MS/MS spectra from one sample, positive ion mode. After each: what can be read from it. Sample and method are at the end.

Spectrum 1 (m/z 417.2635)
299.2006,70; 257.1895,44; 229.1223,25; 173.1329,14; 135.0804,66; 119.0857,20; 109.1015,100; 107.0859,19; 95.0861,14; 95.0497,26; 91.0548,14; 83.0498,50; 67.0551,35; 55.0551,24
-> Composition C25H37O5+; not identified further. Energy setting: 27.5.
Peaks:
  55.0551 = C4H7+
  67.0551 = C5H7+
  83.0498 = C5H7O+
  91.0548 = C7H7+
  95.0497 = C6H7O+
  95.0861 = C7H11+
  107.0859 = C8H11+
  109.1015 = C8H13+
  119.0857 = C9H11+
  135.0804 = C9H11O+
  173.1329 = C13H17+
  229.1223 = C15H17O2+
  299.2006 = C20H27O2+

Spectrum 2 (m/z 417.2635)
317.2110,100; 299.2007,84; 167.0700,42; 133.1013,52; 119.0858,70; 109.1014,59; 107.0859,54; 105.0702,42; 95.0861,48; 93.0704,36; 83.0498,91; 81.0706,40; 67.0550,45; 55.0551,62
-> Composition C25H37O5+; not identified further. Likely class: Prenol lipids. Energy setting: 27.5.
Peaks:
  55.0551 = C4H7+
  67.0550 = C5H7+
  81.0706 = C6H9+
  83.0498 = C5H7O+
  93.0704 = C7H9+
  95.0861 = C7H11+
  105.0702 = C8H9+
  107.0859 = C8H11+
  109.1014 = C8H13+
  119.0858 = C9H11+
  133.1013 = C10H13+
  167.0700 = C9H11O3+
  299.2007 = C20H27O2+
  317.2110 = C20H29O3+

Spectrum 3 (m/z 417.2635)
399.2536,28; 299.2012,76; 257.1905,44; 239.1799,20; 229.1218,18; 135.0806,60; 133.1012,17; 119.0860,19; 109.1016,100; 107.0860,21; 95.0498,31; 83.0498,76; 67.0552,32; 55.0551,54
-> Composition C25H37O5+; not identified further. Energy setting: 27.5.
Peaks:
  55.0551 = C4H7+
  67.0552 = C5H7+
  83.0498 = C5H7O+
  95.0498 = C6H7O+
  107.0860 = C8H11+
  109.1016 = C8H13+
  119.0860 = C9H11+
  133.1012 = C10H13+
  135.0806 = C9H11O+
  239.1799 = C18H23+
  257.1905 = C18H25O+
  299.2012 = C20H27O2+
  399.2536 = C25H35O4+ loss of H2O

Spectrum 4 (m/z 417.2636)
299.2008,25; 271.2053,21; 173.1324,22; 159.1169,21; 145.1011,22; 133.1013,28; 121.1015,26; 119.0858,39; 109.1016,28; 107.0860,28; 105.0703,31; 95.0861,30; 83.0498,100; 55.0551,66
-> Composition C25H37O5+; not identified further. Likely class: Prenol lipids. Energy setting: 27.5.
Peaks:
  55.0551 = C4H7+
  83.0498 = C5H7O+
  95.0861 = C7H11+
  105.0703 = C8H9+
  107.0860 = C8H11+
  109.1016 = C8H13+
  119.0858 = C9H11+
  121.1015 = C9H13+
  133.1013 = C10H13+
  145.1011 = C11H13+
  159.1169 = C12H15+
  173.1324 = C13H17+
  271.2053 = C19H27O+
  299.2008 = C20H27O2+

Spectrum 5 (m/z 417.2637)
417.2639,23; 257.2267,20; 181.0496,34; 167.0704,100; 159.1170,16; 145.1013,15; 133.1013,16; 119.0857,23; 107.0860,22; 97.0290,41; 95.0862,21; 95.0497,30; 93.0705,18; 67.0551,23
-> Ion formula probably C25H37O5+. Energy setting: 27.5.
Peaks:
  67.0551 = C5H7+
  93.0705 = C7H9+
  95.0497 = C6H7O+
  95.0862 = C7H11+
  97.0290 = C5H5O2+
  107.0860 = C8H11+
  119.0857 = C9H11+
  133.1013 = C10H13+
  145.1013 = C11H13+
  159.1170 = C12H15+
  167.0704 = C9H11O3+
  181.0496 = C9H9O4+
  257.2267 = C19H29+
  417.2639 = precursor

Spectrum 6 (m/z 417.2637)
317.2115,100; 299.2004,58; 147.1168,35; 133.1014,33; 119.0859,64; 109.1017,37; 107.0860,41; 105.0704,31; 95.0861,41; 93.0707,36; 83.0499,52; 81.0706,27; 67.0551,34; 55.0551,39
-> Composition C25H37O5+; not identified further. Likely class: Prenol lipids. Energy setting: 27.5.
Peaks:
  55.0551 = C4H7+
  67.0551 = C5H7+
  81.0706 = C6H9+
  83.0499 = C5H7O+
  93.0707 = C7H9+
  95.0861 = C7H11+
  105.0704 = C8H9+
  107.0860 = C8H11+
  109.1017 = C8H13+
  119.0859 = C9H11+
  133.1014 = C10H13+
  147.1168 = C11H15+
  299.2004 = C20H27O2+
  317.2115 = C20H29O3+

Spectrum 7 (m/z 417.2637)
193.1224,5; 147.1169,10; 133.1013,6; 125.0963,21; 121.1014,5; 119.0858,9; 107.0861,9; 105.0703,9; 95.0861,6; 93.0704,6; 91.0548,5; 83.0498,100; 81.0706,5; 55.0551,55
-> Composition C25H37O5+; not identified further. Likely class: Prenol lipids. Energy setting: 27.5.
Peaks:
  55.0551 = C4H7+
  81.0706 = C6H9+
  83.0498 = C5H7O+
  91.0548 = C7H7+
  93.0704 = C7H9+
  95.0861 = C7H11+
  105.0703 = C8H9+
  107.0861 = C8H11+
  119.0858 = C9H11+
  121.1014 = C9H13+
  125.0963 = C8H13O+
  133.1013 = C10H13+
  147.1169 = C11H15+
  193.1224 = C12H17O2+

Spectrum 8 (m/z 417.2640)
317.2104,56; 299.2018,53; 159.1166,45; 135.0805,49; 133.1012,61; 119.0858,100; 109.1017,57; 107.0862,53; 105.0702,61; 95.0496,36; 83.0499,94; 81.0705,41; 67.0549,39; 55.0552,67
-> Composition C25H37O5+; not identified further. Likely class: Prenol lipids. Energy setting: 27.5.
Peaks:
  55.0552 = C4H7+
  67.0549 = C5H7+
  81.0705 = C6H9+
  83.0499 = C5H7O+
  95.0496 = C6H7O+
  105.0702 = C8H9+
  107.0862 = C8H11+
  109.1017 = C8H13+
  119.0858 = C9H11+
  133.1012 = C10H13+
  135.0805 = C9H11O+
  159.1166 = C12H15+
  299.2018 = C20H27O2+

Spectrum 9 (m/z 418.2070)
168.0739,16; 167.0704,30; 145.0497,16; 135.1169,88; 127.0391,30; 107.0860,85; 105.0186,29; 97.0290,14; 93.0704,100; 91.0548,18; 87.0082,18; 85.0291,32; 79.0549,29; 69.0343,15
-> C19H32NO9+; most likely C19H28O9 as [M+NH4]+. No structure assigned. Likely class: Prenol lipids. Energy setting: 27.5.
Peaks:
  69.0343 = C4H5O+
  79.0549 = C6H7+
  85.0291 = C4H5O2+
  87.0082 = C3H3O3+
  91.0548 = C7H7+
  93.0704 = C7H9+
  97.0290 = C5H5O2+
  105.0186 = C3H5O4+
  107.0860 = C8H11+
  127.0391 = C6H7O3+
  135.1169 = C10H15+
  145.0497 = C6H9O4+
  167.0704 = C9H11O3+

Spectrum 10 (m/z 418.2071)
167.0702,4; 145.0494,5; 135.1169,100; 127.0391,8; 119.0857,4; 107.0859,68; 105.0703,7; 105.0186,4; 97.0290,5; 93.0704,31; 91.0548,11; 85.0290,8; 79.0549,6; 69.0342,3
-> C19H32NO9+; most likely C19H28O9 as [M+NH4]+. No structure assigned. Likely class: Prenol lipids. Energy setting: 27.5.
Peaks:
  79.0549 = C6H7+
  85.0290 = C4H5O2+
  91.0548 = C7H7+
  93.0704 = C7H9+
  97.0290 = C5H5O2+
  105.0703 = C8H9+
  107.0859 = C8H11+
  127.0391 = C6H7O3+
  135.1169 = C10H15+
  145.0494 = C6H9O4+
  167.0702 = C9H11O3+

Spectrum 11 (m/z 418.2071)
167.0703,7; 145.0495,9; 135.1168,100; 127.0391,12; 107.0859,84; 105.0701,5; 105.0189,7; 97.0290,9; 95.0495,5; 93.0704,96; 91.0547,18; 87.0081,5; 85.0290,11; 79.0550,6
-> C19H32NO9+; most likely C19H28O9 as [M+NH4]+. No structure assigned. Likely class: Prenol lipids. Energy setting: 27.5.
Peaks:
  79.0550 = C6H7+
  85.0290 = C4H5O2+
  87.0081 = C3H3O3+
  91.0547 = C7H7+
  93.0704 = C7H9+
  95.0495 = C6H7O+
  97.0290 = C5H5O2+
  105.0189 = C3H5O4+
  105.0701 = C8H9+
  107.0859 = C8H11+
  127.0391 = C6H7O3+
  135.1168 = C10H15+
  145.0495 = C6H9O4+
  167.0703 = C9H11O3+

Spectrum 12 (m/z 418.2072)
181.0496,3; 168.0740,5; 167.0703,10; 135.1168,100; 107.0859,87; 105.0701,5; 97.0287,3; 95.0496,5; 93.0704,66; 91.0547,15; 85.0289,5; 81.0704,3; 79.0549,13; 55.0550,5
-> C19H32NO9+; most likely C19H28O9 as [M+NH4]+. No structure assigned. Likely class: Prenol lipids. Energy setting: 27.5.
Peaks:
  55.0550 = C4H7+
  79.0549 = C6H7+
  85.0289 = C4H5O2+
  91.0547 = C7H7+
  93.0704 = C7H9+
  95.0496 = C6H7O+
  105.0701 = C8H9+
  107.0859 = C8H11+
  135.1168 = C10H15+
  167.0703 = C9H11O3+

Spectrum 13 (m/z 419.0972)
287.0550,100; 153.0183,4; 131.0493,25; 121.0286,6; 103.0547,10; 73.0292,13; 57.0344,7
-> C20H18O10, [M+H]+: Kaempferol-3-O-arabinoside or an isomer (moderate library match). c1c(O)cc2oc(-c3ccc(O)cc3)c(OC3OCC(O)C(O)C3O)c(=O)c2c1O Ambiguous: Juglanin (O=c1c(OC2OC(CO)C(O)C2O)c(-c2ccc(O)cc2)oc2cc(O)cc(O)c12) fits too. Class: Flavonoids. Energy setting: 27.5.
Peaks:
  73.0292 = C3H5O2+
  121.0286 = C7H5O2+
  153.0183 = C7H5O4+
  287.0550 = C15H11O6+

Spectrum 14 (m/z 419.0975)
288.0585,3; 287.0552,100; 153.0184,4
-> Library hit: Kaempferol-3-O-arabinoside; C20H18O10; [M+H]+; O=c1c(OC2OCC(O)C(O)C2O)c(-c2ccc(O)cc2)oc2cc(O)cc(O)c12. The isomer Juglanin (O=c1c(OC2OC(CO)C(O)C2O)c(-c2ccc(O)cc2)oc2cc(O)cc(O)c12) fits about as well. Class: Phenylpropanoids and polyketides / Flavonoids. Energy setting: 27.5.
Peaks:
  153.0184 = C7H5O4+
  287.0552 = C15H11O6+

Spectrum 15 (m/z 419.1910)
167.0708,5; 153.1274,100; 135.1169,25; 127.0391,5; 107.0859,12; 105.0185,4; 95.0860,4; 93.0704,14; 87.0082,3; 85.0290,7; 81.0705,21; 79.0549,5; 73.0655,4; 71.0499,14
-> C19H31O10+; most likely C19H30O10 as [M+H]+. No structure assigned. Energy setting: 27.5.
Peaks:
  71.0499 = C4H7O+
  73.0655 = C4H9O+
  79.0549 = C6H7+
  81.0705 = C6H9+
  85.0290 = C4H5O2+
  93.0704 = C7H9+
  95.0860 = C7H11+
  105.0185 = C3H5O4+
  107.0859 = C8H11+
  127.0391 = C6H7O3+
  135.1169 = C10H15+
  153.1274 = C10H17O+
  167.0708 = C9H11O3+

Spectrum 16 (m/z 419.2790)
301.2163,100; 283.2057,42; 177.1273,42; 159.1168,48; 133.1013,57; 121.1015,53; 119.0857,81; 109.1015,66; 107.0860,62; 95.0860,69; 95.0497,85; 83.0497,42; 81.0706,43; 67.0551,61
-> Composition C25H39O5+; not identified further. Energy setting: 27.5.
Peaks:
  67.0551 = C5H7+
  81.0706 = C6H9+
  83.0497 = C5H7O+
  95.0497 = C6H7O+
  95.0860 = C7H11+
  107.0860 = C8H11+
  109.1015 = C8H13+
  119.0857 = C9H11+
  121.1015 = C9H13+
  133.1013 = C10H13+
  159.1168 = C12H15+
  177.1273 = C12H17O+
  283.2057 = C20H27O+
  301.2163 = C20H29O2+

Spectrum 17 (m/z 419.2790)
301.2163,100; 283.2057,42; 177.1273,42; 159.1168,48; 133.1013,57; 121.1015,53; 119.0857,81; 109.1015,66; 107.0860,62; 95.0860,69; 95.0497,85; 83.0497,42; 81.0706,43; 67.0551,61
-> Composition C25H39O5+; not identified further. Energy setting: 27.5.
Peaks:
  67.0551 = C5H7+
  81.0706 = C6H9+
  83.0497 = C5H7O+
  95.0497 = C6H7O+
  95.0860 = C7H11+
  107.0860 = C8H11+
  109.1015 = C8H13+
  119.0857 = C9H11+
  121.1015 = C9H13+
  133.1013 = C10H13+
  159.1168 = C12H15+
  177.1273 = C12H17O+
  283.2057 = C20H27O+
  301.2163 = C20H29O2+

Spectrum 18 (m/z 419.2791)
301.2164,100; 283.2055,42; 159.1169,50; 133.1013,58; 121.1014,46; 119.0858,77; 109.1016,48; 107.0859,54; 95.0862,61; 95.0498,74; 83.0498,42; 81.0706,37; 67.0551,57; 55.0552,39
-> Composition C25H39O5+; not identified further. Energy setting: 27.5.
Peaks:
  55.0552 = C4H7+
  67.0551 = C5H7+
  81.0706 = C6H9+
  83.0498 = C5H7O+
  95.0498 = C6H7O+
  95.0862 = C7H11+
  107.0859 = C8H11+
  109.1016 = C8H13+
  119.0858 = C9H11+
  121.1014 = C9H13+
  133.1013 = C10H13+
  159.1169 = C12H15+
  283.2055 = C20H27O+
  301.2164 = C20H29O2+

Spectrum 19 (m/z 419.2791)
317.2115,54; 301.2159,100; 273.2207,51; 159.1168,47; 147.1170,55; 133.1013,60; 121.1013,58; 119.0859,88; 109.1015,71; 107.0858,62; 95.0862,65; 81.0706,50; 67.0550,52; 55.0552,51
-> Composition C25H39O5+; not identified further. Energy setting: 27.5.
Peaks:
  55.0552 = C4H7+
  67.0550 = C5H7+
  81.0706 = C6H9+
  95.0862 = C7H11+
  107.0858 = C8H11+
  109.1015 = C8H13+
  119.0859 = C9H11+
  121.1013 = C9H13+
  133.1013 = C10H13+
  147.1170 = C11H15+
  159.1168 = C12H15+
  301.2159 = C20H29O2+
  317.2115 = C20H29O3+

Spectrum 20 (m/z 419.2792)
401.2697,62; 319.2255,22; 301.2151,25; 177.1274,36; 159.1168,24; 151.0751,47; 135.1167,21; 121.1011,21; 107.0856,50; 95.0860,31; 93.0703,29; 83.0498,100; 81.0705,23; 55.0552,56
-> Composition C25H39O5+; not identified further. Energy setting: 27.5.
Peaks:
  55.0552 = C4H7+
  81.0705 = C6H9+
  83.0498 = C5H7O+
  93.0703 = C7H9+
  95.0860 = C7H11+
  107.0856 = C8H11+
  121.1011 = C9H13+
  135.1167 = C10H15+
  151.0751 = C9H11O2+
  159.1168 = C12H15+
  177.1274 = C12H17O+
  401.2697 = C25H37O4+ loss of H2O

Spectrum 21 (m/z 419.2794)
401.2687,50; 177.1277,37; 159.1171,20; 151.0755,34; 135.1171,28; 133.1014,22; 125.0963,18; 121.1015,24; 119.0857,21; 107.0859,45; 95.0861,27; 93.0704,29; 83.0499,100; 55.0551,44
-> Composition C25H39O5+; not identified further. Energy setting: 27.5.
Peaks:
  55.0551 = C4H7+
  83.0499 = C5H7O+
  93.0704 = C7H9+
  95.0861 = C7H11+
  107.0859 = C8H11+
  119.0857 = C9H11+
  121.1015 = C9H13+
  125.0963 = C8H13O+
  133.1014 = C10H13+
  135.1171 = C10H15+
  151.0755 = C9H11O2+
  159.1171 = C12H15+
  177.1277 = C12H17O+
  401.2687 = C25H37O4+ loss of H2O

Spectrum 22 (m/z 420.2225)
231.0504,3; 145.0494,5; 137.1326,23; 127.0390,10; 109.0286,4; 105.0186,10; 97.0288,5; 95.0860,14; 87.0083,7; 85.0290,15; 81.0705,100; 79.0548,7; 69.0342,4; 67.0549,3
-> C19H34NO9+; most likely C19H30O9 as [M+NH4]+. No structure assigned. Energy setting: 27.5.
Ranked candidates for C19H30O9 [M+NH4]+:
  0.44 C=CC(C)(CCC=C(C)C)OC1OC(COC(=O)CC(=O)O)C(O)C(O)C1O
  0.33 CC(C)=CCCC(C)=CCOC1OC(COC(=O)CC(=O)O)C(O)C(O)C1O
  0.23 not listed
Peaks:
  69.0342 = C4H5O+
  79.0548 = C6H7+
  81.0705 = C6H9+
  85.0290 = C4H5O2+
  87.0083 = C3H3O3+
  95.0860 = C7H11+
  97.0288 = C5H5O2+
  105.0186 = C3H5O4+
  127.0390 = C6H7O3+
  137.1326 = C10H17+
  145.0494 = C6H9O4+

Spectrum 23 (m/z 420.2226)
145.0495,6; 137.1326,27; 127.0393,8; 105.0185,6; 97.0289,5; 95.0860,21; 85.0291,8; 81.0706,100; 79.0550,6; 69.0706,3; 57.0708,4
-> C19H34NO9+; most likely C19H30O9 as [M+NH4]+. No structure assigned. Energy setting: 27.5.
Ranked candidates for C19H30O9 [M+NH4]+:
  0.44 C=CC(C)(CCC=C(C)C)OC1OC(COC(=O)CC(=O)O)C(O)C(O)C1O
  0.33 CC(C)=CCCC(C)=CCOC1OC(COC(=O)CC(=O)O)C(O)C(O)C1O
  0.23 not listed
Peaks:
  79.0550 = C6H7+
  81.0706 = C6H9+
  85.0291 = C4H5O2+
  95.0860 = C7H11+
  97.0289 = C5H5O2+
  105.0185 = C3H5O4+
  127.0393 = C6H7O3+
  137.1326 = C10H17+
  145.0495 = C6H9O4+

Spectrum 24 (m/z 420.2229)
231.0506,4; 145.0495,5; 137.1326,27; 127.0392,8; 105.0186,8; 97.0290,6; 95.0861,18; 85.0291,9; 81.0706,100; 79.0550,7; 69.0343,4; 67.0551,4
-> C19H34NO9+; most likely C19H30O9 as [M+NH4]+. No structure assigned. Energy setting: 27.5.
Ranked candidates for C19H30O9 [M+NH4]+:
  0.44 C=CC(C)(CCC=C(C)C)OC1OC(COC(=O)CC(=O)O)C(O)C(O)C1O
  0.33 CC(C)=CCCC(C)=CCOC1OC(COC(=O)CC(=O)O)C(O)C(O)C1O
  0.23 not listed
Peaks:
  67.0551 = C5H7+
  79.0550 = C6H7+
  81.0706 = C6H9+
  85.0291 = C4H5O2+
  95.0861 = C7H11+
  97.0290 = C5H5O2+
  105.0186 = C3H5O4+
  127.0392 = C6H7O3+
  137.1326 = C10H17+
  145.0495 = C6H9O4+
  231.0506 = C9H11O7+

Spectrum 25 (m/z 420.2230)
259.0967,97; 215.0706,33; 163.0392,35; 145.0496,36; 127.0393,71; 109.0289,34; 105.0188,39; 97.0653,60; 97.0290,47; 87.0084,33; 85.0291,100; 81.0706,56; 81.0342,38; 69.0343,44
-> C19H34NO9+; most likely C19H30O9 as [M+NH4]+. No structure assigned. Energy setting: 27.5.
Ranked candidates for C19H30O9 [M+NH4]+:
  0.19 CC(C)=CCCC(C)=CCOC1OC(COC(=O)CC(=O)O)C(O)C(O)C1O
  0.16 C=CC(C)(CCC=C(C)C)OC1OC(COC(=O)CC(=O)O)C(O)C(O)C1O
  0.65 not listed
Peaks:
  69.0343 = C4H5O+
  81.0342 = C5H5O+
  81.0706 = C6H9+
  85.0291 = C4H5O2+
  87.0084 = C3H3O3+
  97.0290 = C5H5O2+
  97.0653 = C6H9O+
  105.0188 = C3H5O4+
  109.0289 = C6H5O2+
  127.0393 = C6H7O3+
  145.0496 = C6H9O4+
  163.0392 = C9H7O3+
  215.0706 = C13H11O3+

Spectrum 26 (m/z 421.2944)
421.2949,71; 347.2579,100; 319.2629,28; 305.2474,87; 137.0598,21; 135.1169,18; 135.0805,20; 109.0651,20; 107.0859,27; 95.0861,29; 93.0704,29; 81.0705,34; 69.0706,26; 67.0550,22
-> Composition C25H41O5+; not identified further. Energy setting: 27.5.
Peaks:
  67.0550 = C5H7+
  69.0706 = C5H9+
  81.0705 = C6H9+
  93.0704 = C7H9+
  95.0861 = C7H11+
  107.0859 = C8H11+
  109.0651 = C7H9O+
  135.0805 = C9H11O+
  135.1169 = C10H15+
  137.0598 = C8H9O2+
  305.2474 = C20H33O2+
  319.2629 = C21H35O2+
  347.2579 = C22H35O3+ loss of C3H6O2
  421.2949 = precursor

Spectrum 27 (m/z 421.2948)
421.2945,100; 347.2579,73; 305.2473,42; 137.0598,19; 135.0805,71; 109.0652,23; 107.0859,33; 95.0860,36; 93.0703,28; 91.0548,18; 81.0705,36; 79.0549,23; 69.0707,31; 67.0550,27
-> Composition C25H41O5+; not identified further. Energy setting: 27.5.
Peaks:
  67.0550 = C5H7+
  69.0707 = C5H9+
  79.0549 = C6H7+
  81.0705 = C6H9+
  91.0548 = C7H7+
  93.0703 = C7H9+
  95.0860 = C7H11+
  107.0859 = C8H11+
  109.0652 = C7H9O+
  135.0805 = C9H11O+
  137.0598 = C8H9O2+
  305.2473 = C20H33O2+
  347.2579 = C22H35O3+ loss of C3H6O2
  421.2945 = precursor

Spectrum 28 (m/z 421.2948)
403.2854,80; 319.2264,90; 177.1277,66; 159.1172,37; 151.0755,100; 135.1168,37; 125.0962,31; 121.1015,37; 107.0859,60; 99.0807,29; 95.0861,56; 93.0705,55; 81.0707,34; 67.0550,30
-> Composition C25H41O5+; not identified further. Energy setting: 27.5.
Peaks:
  67.0550 = C5H7+
  81.0707 = C6H9+
  93.0705 = C7H9+
  95.0861 = C7H11+
  99.0807 = C6H11O+
  107.0859 = C8H11+
  121.1015 = C9H13+
  125.0962 = C8H13O+
  135.1168 = C10H15+
  151.0755 = C9H11O2+
  159.1172 = C12H15+
  177.1277 = C12H17O+
  319.2264 = C20H31O3+
  403.2854 = C25H39O4+ loss of H2O

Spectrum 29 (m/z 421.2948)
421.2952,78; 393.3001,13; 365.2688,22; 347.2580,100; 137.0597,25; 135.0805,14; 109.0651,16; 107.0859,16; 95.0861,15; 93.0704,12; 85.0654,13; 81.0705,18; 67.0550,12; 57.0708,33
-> Composition C25H41O5+; not identified further. Energy setting: 27.5.
Peaks:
  57.0708 = C4H9+
  67.0550 = C5H7+
  81.0705 = C6H9+
  85.0654 = C5H9O+
  93.0704 = C7H9+
  95.0861 = C7H11+
  107.0859 = C8H11+
  109.0651 = C7H9O+
  135.0805 = C9H11O+
  137.0597 = C8H9O2+
  347.2580 = C22H35O3+ loss of C3H6O2
  365.2688 = C22H37O4+ loss of C3H4O
  393.3001 = C24H41O4+ loss of CO
  421.2952 = precursor

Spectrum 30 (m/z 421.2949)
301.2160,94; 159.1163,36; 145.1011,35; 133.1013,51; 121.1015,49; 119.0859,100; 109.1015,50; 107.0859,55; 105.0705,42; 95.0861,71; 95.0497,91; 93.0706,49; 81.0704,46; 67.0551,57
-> C25H41O5+; most likely C25H40O5 as [M+H]+. No structure assigned. Energy setting: 27.5.
Peaks:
  67.0551 = C5H7+
  81.0704 = C6H9+
  93.0706 = C7H9+
  95.0497 = C6H7O+
  95.0861 = C7H11+
  105.0705 = C8H9+
  107.0859 = C8H11+
  109.1015 = C8H13+
  119.0859 = C9H11+
  121.1015 = C9H13+
  133.1013 = C10H13+
  145.1011 = C11H13+
  159.1163 = C12H15+
  301.2160 = C20H29O2+

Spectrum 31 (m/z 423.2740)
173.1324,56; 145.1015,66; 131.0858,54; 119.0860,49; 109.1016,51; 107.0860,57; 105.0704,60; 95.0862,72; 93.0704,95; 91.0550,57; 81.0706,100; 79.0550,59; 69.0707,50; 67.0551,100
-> Composition C24H39O6+; not identified further. Energy setting: 27.5.
Peaks:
  67.0551 = C5H7+
  69.0707 = C5H9+
  79.0550 = C6H7+
  81.0706 = C6H9+
  91.0550 = C7H7+
  93.0704 = C7H9+
  95.0862 = C7H11+
  105.0704 = C8H9+
  107.0860 = C8H11+
  109.1016 = C8H13+
  119.0860 = C9H11+
  131.0858 = C10H11+
  145.1015 = C11H13+
  173.1324 = C13H17+

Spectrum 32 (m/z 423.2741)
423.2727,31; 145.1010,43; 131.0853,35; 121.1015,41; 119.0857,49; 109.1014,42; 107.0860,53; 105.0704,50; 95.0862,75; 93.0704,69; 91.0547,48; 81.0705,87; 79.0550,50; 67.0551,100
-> Composition C24H39O6+; not identified further. Energy setting: 27.5.
Peaks:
  67.0551 = C5H7+
  79.0550 = C6H7+
  81.0705 = C6H9+
  91.0547 = C7H7+
  93.0704 = C7H9+
  95.0862 = C7H11+
  105.0704 = C8H9+
  107.0860 = C8H11+
  109.1014 = C8H13+
  119.0857 = C9H11+
  121.1015 = C9H13+
  131.0853 = C10H11+
  145.1010 = C11H13+
  423.2727 = precursor

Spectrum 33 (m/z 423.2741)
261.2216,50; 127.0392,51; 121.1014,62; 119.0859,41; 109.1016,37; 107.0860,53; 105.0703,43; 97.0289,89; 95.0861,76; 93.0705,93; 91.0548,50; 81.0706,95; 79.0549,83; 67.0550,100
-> Composition C24H39O6+; not identified further. Energy setting: 27.5.
Peaks:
  67.0550 = C5H7+
  79.0549 = C6H7+
  81.0706 = C6H9+
  91.0548 = C7H7+
  93.0705 = C7H9+
  95.0861 = C7H11+
  97.0289 = C5H5O2+
  105.0703 = C8H9+
  107.0860 = C8H11+
  109.1016 = C8H13+
  119.0859 = C9H11+
  121.1014 = C9H13+
  127.0392 = C6H7O3+
  261.2216 = C18H29O+

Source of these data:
Species named by the depositors: Solidago canadensis
Instrument: Q Exactive
Title: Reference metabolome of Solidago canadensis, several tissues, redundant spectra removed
